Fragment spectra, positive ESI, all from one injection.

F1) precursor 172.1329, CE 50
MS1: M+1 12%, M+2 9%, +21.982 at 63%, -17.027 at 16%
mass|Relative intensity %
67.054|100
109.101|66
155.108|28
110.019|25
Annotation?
Composition C9H18NO2+; not identified further. Estimated probability 1.00. Elutes at 2.6 min.
Fragment ions: 67.054 C5H7+; 109.101 C8H13+ (CH5NO2 lost)

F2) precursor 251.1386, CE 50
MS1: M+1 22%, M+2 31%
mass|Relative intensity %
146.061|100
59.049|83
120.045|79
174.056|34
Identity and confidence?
Likely formula C13H18N2O3 ([M+H]+, ion C13H19N2O3+). Estimated probability 0.98. Elutes at 2.6 min.
Fragment ions: 59.049 C3H7O+; 120.045 C7H6NO+; 146.061 C9H8NO+

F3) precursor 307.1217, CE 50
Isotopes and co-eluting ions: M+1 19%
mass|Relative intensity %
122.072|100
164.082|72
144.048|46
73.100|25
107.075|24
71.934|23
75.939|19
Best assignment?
Likely formula C14H19N4O2S ([M]+, ion C14H19N4O2S+). Likely class: Diazines. Estimated probability 0.95. Elutes at 2.6 min.
Candidates for C14H19N4O2S [M]+, with the chance of each: 20% CC(=O)Nc1nc(C)ncc1C[n+]1csc(CCO)c1C (in silico); 9% CC(=O)OCCc1sc[n+](Cc2cnc(C)nc2N)c1C; 3% CC(=O)Nc1ccc(C[n+]2csc(CCO)c2C)c(N)n1; 68% other
Fragment ions: 122.072 C6H8N3+; 144.048 C6H10NOS+; 164.082 C8H10N3O+

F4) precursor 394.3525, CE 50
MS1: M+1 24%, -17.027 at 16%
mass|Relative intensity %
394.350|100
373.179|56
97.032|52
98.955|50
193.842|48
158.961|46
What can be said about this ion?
Not annotated. Elutes at 2.6 min.

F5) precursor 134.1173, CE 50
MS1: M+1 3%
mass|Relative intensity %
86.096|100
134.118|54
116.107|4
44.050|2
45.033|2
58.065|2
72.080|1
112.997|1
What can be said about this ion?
Composition C6H16NO2+; not identified further. Likely class: Organonitrogen compounds. Estimated probability 1.00. Elutes at 2.6 min.
Fragment ions: 86.096 C5H12N+ (CH4O2 lost); 134.118 C6H16NO2+ precursor

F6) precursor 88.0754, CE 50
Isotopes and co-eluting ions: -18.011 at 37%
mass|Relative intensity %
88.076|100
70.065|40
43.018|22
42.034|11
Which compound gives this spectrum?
Likely formula C4H9NO ([M+H]+, ion C4H10NO+). Estimated probability 0.92. Elutes at 2.6 min.
Candidates for C4H9NO [M+H]+, with the chance of each: 15% Dimethylacetamide, CC(=O)N(C)C; 6% N-ethylacetamide, CCNC(C)=O; 4% 2-(1-Aziridinyl)ethanol, OCCN1CC1; 75% other
Fragment ions: 42.034 C2H4N+ (C2H6O lost); 43.018 C2H3O+ (C2H7N lost); 70.065 C4H8N+ (H2O lost); 88.076 C4H10NO+ precursor

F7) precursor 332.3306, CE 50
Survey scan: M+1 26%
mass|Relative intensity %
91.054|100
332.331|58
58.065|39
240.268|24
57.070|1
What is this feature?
Benzyl-dimethyl-tetradecylammonium, CCCCCCCCCCCCCC[N+](C)(C)Cc1ccccc1 or a close isomer (C23H42N, [M]+). Likely class: Benzene and substituted derivatives. Estimated probability 0.97. Elutes at 2.6 min.
Candidates for C23H42N [M]+, with the chance of each: 97% Benzyl-dimethyl-tetradecylammonium, CCCCCCCCCCCCCC[N+](C)(C)Cc1ccccc1; 3% other
Fragment ions: 58.065 C3H8N+; 91.054 C7H7+; 240.268 C16H34N+ (C7H8 lost); 332.331 C23H42N+ precursor

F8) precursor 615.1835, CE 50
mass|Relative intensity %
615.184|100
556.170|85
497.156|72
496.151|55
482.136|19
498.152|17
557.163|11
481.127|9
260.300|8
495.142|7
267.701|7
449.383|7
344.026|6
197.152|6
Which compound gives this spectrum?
No confident match or formula. Elutes at 2.6 min.

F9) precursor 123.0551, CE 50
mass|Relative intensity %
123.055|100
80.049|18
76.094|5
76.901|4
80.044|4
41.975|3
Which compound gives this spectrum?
Likely formula C6H6N2O ([M+H]+, ion C6H7N2O+). Estimated probability 0.93. Elutes at 2.6 min.
Candidates for C6H6N2O [M+H]+, with the chance of each: 41% Nicotinamide, NC(=O)c1cccnc1; 11% Isonicotinamide, NC(=O)c1ccncc1; 7% 4H-pyrrolo[1,2-e][1,2,5]oxadiazine, C1=NOc2cccn2C1; 41% other
Fragment ions: 80.049 C5H6N+ (HNCO lost); 123.055 C6H7N2O+ precursor

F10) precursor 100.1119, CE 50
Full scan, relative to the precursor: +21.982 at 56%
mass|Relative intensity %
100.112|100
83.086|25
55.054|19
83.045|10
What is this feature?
Composition C6H14N+; not identified further. Estimated probability 1.00. Elutes at 2.6 min.
Fragment ions: 55.054 C4H7+ (C2H7N lost); 83.086 C6H11+ (NH3 lost); 100.112 C6H14N+ precursor

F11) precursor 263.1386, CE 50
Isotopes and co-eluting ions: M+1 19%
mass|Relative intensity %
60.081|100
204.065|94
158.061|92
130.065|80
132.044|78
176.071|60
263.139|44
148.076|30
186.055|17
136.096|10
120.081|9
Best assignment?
Composition C14H19N2O3+; not identified further. Estimated probability 1.00. Elutes at 2.6 min.
Candidates for C14H18N2O3 [M]+, with the chance of each: 30% C[N+](C)(C)C(Cc1c[nH]c2ccc(O)cc12)C(=O)[O-]; 70% other
Fragment ions: 60.081 C3H10N+; 120.081 C8H10N+; 130.065 C9H8N+; 132.044 C8H6NO+; 148.076 C9H10NO+; 158.061 C10H8NO+; 176.071 C10H10NO2+ (C4H9NO lost); 186.055 C11H8NO2+ (C3H11NO lost); 204.065 C11H10NO3+ (C3H9N lost); 263.139 C14H19N2O3+ precursor

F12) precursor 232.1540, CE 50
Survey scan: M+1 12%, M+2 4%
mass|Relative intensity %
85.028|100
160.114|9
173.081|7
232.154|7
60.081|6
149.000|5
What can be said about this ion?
acylcarnitine; CAR 4:0; C11H21NO4; [M+H]+. Elutes at 2.6 min.
Fragment ions: 60.081 C3H10N+; 85.028 C4H5O2+; 173.081 C8H13O4+ (C3H9N lost); 232.154 C11H22NO4+ precursor

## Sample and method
MS platform: Thermo Orbitrap Exploris 240
Run details: run type: pooled QC; material: Red blood cells; chromatography: HILIC; Atlantis Premier BEH Z-HILIC (100 x 2.1mm, 1.7um)
Data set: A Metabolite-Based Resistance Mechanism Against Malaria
